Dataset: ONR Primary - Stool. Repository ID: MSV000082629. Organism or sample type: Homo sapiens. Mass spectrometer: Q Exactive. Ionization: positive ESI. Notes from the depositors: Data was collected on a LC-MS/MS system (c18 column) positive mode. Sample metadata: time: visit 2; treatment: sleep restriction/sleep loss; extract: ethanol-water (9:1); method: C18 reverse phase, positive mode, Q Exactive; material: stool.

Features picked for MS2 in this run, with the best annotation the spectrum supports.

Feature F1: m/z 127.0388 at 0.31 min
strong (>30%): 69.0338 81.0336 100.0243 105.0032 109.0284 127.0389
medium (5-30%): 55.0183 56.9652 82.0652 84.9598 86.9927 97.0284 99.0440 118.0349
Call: Composition C6H7O3+; not identified further.
Peaks: 55.0183 C3H3O+; 69.0338 C4H5O+; 81.0336 C5H5O+; 97.0284 C5H5O2+; 99.0440 C5H7O2+; 109.0284 C6H5O2+; 127.0389 precursor

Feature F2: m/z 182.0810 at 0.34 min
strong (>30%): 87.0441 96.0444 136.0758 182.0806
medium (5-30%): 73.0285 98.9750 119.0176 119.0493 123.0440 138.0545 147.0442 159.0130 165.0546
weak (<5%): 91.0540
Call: Composition C9H12NO3+; not identified further.
Peaks: 73.0285 C3H5O2+; 87.0441 C4H7O2+; 91.0540 C7H7+; 96.0444 C5H6NO+; 119.0493 C8H7O+; 123.0440 C7H7O2+; 136.0758 C8H10NO+; 138.0545 C7H8NO2+; 147.0442 C9H7O2+; 165.0546 C9H9O3+; 182.0806 precursor

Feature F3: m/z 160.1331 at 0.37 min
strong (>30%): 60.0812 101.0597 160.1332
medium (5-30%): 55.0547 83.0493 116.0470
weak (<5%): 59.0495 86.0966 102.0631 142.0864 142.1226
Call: Composition C8H18NO2+; not identified further.
Peaks: 55.0547 C4H7+; 60.0812 C3H10N+; 83.0493 C5H7O+; 86.0966 C5H12N+; 101.0597 C5H9O2+; 142.1226 C8H16NO+; 160.1332 precursor
